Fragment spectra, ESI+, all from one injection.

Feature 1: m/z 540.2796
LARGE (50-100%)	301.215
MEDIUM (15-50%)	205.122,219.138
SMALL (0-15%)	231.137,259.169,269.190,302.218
C27H42NO10+; most likely C27H38O10 as [M+NH4]+. No structure assigned. Class: Prenol lipids. (p = 0.98). RT 5.6 min.

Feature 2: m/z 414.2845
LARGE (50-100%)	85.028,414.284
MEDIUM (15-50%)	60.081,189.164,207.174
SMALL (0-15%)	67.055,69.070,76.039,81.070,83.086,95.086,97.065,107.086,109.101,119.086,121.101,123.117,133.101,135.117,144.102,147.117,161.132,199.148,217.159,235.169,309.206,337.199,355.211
[M+H]+ of CAR 15:2;O2, C22H39NO6 (rule-based lipid annotation). RT 4.9 min.

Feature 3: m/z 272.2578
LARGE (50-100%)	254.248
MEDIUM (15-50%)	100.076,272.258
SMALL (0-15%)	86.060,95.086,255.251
C16H34NO2+; most likely C16H33NO2 as [M+H]+. No structure assigned. (p = 0.81). RT 5.1 min.
Possible structures for C16H33NO2 [M+H]+ (probability): CCCCCCCCCCCCN1CCOC(O)C1 (in silico) 0.11 | other 0.89

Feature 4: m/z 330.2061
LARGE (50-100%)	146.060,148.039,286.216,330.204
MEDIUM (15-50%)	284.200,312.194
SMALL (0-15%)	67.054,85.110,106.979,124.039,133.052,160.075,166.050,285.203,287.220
Level 4: C20H27NO3 | [M+H]+. RT 5.5 min.

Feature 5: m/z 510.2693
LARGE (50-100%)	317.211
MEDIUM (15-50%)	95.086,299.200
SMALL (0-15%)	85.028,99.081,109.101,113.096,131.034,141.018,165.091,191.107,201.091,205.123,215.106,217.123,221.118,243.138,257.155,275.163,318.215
C26H40NO9+; most likely C26H36O9 as [M+NH4]+. No structure assigned. (p = 0.95). RT 5.5 min.

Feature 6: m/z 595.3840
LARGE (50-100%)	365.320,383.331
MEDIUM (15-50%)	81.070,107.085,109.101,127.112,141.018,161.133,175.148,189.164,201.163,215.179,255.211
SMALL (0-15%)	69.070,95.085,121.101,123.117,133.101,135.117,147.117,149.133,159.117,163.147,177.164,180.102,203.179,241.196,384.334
Composition C33H55O9+; not identified further. Class: Steroids and steroid derivatives. (p = 0.99). RT 5.2 min.

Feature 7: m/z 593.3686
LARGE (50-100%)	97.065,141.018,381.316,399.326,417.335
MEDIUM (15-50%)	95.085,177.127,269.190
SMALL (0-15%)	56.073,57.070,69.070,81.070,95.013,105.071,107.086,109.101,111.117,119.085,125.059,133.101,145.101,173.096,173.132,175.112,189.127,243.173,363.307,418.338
C33H53O9+; most likely C33H52O9 as [M+H]+. No structure assigned. Class: Steroids and steroid derivatives. (p = 0.95). RT 5.3 min.

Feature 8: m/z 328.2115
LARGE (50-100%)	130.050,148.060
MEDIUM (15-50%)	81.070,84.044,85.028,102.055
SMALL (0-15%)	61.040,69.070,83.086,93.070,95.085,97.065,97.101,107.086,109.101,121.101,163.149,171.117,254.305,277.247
Composition C17H30NO5+; not identified further. Class: Carboxylic acids and derivatives. (p = 0.99). RT 5.2 min.

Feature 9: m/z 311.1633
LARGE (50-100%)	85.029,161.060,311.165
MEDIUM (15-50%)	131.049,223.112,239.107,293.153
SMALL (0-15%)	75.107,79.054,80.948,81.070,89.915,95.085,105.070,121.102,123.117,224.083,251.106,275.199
Best ion formula, uncertain: C20H23O3+. (p = 0.51). RT 5.6 min.

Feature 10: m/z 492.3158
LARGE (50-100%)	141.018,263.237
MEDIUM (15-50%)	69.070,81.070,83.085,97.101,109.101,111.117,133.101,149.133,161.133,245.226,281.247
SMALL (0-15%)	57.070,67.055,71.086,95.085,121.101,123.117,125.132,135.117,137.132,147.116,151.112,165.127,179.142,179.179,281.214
C24H46NO9+; most likely C24H42O9 as [M+NH4]+. No structure assigned. (p = 0.94). RT 5.3 min.
Possible structures for C24H42O9 [M+NH4]+ (probability): CCCCCCC(CC=CCCCCCCCC(=O)O)OC1OC(C(=O)O)C(O)C(O)C1O (in silico) 0.08 | CCCCCCCCC=CC(CCCCCCC(=O)O)OC1OC(C(=O)O)C(O)C(O)C1O (in silico) 0.03 | other 0.89

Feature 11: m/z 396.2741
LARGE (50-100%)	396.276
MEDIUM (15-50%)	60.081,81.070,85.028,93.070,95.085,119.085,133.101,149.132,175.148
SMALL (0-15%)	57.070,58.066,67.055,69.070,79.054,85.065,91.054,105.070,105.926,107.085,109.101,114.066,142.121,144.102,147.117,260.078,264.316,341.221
Level 3: CAR 15:3;O | C22H37NO5 | [M+H]+. RT 5.0 min.

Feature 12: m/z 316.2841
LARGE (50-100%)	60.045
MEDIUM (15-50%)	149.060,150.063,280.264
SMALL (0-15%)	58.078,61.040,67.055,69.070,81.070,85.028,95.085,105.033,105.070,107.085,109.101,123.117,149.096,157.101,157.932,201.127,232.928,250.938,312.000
C18H38NO3+; most likely C18H37NO3 as [M+H]+. No structure assigned. (p = 0.95). RT 5.1 min.
Possible structures for C18H37NO3 [M+H]+ (probability): Prosopine, CC(O)CCCCCCCCCCC1CCC(O)C(CO)N1 0.14 | 2-(hydroxymethyl)-5-tridecylpyrrolidine-3,4-diol, CCCCCCCCCCCCCC1NC(CO)C(O)C1O 0.04 | other 0.82

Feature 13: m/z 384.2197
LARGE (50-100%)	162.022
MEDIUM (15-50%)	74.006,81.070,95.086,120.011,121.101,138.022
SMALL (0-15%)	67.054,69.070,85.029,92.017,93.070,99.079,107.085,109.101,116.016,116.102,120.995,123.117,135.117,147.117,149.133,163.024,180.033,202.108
Composition C20H34NO4S+; not identified further. (p = 0.98). RT 5.4 min.

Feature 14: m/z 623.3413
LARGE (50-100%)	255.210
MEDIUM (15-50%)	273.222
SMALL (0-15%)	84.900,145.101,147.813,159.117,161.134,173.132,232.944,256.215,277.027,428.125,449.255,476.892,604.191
C33H51O11+; most likely C33H50O11 as [M+H]+. No structure assigned. Class: Steroids and steroid derivatives. (p = 0.91). RT 5.4 min.
Possible structures for C33H50O11 [M+H]+ (probability): CC1C2C(CC3C4CCC5CC(OC6OC(C(=O)O)C(O)C(O)C6O)CCC5(C)C4CCC32C)OC12CCC(C(=O)O)CO2 (in silico) 0.14 | other 0.86

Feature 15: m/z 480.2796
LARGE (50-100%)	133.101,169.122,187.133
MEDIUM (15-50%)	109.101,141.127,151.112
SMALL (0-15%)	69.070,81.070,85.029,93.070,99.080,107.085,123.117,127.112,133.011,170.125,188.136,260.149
C22H42NO10+; most likely C22H38O10 as [M+NH4]+. No structure assigned. Class: Fatty Acyls. (p = 0.96). RT 5.6 min.

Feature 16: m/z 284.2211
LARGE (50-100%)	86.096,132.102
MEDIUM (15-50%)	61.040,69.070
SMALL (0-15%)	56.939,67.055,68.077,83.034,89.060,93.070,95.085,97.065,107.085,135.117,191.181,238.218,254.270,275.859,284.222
C16H30NO3+; most likely C16H29NO3 as [M+H]+. No structure assigned. Class: Carboxylic acids and derivatives. (p = 0.72). RT 5.7 min.

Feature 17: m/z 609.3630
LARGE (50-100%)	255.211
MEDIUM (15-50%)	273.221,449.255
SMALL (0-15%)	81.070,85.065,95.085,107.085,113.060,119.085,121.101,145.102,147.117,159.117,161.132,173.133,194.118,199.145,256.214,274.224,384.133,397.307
C33H53O10+; most likely C33H52O10 as [M+H]+. No structure assigned. Class: Steroids and steroid derivatives. (p = 0.94). RT 5.5 min.

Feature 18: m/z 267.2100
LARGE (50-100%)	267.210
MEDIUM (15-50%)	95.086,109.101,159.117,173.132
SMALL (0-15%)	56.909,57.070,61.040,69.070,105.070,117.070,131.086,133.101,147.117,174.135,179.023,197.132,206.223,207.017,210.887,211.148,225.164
Composition C20H27+; not identified further. (p = 0.97). RT 5.5 min.
Possible structures (probability): Dehydroabietal, CC(C)c1ccc2c(c1)CCC1C(C)(C=O)CCCC21C as [M+H-H2O]+ 0.14 | CC(C)c1ccc2c(c1)CC(O)C1C(C)(CO)CCCC21C as [M+H-2H2O]+ 0.12 | 7alpha-hydroxydehydroabietinol, CC(C)c1ccc2c(c1)C(O)CC1C(C)(CO)CCCC21C as [M+H-2H2O]+ 0.04 | other 0.70

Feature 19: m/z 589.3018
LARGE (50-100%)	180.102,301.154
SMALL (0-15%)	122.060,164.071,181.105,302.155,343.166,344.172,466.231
C33H41N4O6+; most likely C33H40N4O6 as [M+H]+. No structure assigned. Class: Tetrapyrroles and derivatives. (p = 0.96). RT 5.1 min.
Possible structures for C33H40N4O6 [M+H]+ (probability): C=CC1=C(C)C(Cc2[nH]c(Cc3[nH]c(CC4NC(=O)C(C)=C4C=C)c(C)c3CCC(=O)O)c(CCC(=O)O)c2C)NC1=O 0.23 | CCC1=C(C)C(=O)NC1=Cc1[nH]c(Cc2[nH]c(C=C3NC(=O)C(C)=C3CC)c(C)c2CCC(=O)O)c(CCC(=O)O)c1C 0.03 | C=CC1=C(C)C(Cc2[nH]c(Cc3[nH]c(CC4NC(=O)C(C=C)=C4C)c(C)c3CCC(=O)O)c(CCC(=O)O)c2C)NC1=O (in silico) 0.03 | other 0.71

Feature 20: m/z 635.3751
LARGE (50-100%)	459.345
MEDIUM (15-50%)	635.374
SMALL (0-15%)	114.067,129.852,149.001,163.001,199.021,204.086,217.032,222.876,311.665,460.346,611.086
Composition C33H56NaO10+; not identified further. Class: Steroids and steroid derivatives. Another ion of the same compound would help confirm this. (p = 0.95). RT 4.9 min.

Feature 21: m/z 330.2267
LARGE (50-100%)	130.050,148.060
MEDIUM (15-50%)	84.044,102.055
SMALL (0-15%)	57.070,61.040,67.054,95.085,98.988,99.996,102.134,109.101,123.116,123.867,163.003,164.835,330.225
[M+H]+ of glutamate dodecanoic acid (C17H31NO5); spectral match. CCCCCCCCCCCC(=O)NC(CCC(=O)O)C(=O)O Chain isomers are possible. RT 5.5 min.

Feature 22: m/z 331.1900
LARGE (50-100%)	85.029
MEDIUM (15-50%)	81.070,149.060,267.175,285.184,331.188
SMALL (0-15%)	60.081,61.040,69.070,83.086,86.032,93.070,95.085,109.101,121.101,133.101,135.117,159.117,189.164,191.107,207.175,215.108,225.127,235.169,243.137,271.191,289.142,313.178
Composition C20H27O4+; not identified further. (p = 1.00). RT 4.9 min.

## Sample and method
Species: Homo sapiens
Instrument: Q Exactive
This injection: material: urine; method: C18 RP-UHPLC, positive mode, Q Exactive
Dataset: IIN - Seed Urine Data
Keywords: Urine, Diabetes, Human
Accession: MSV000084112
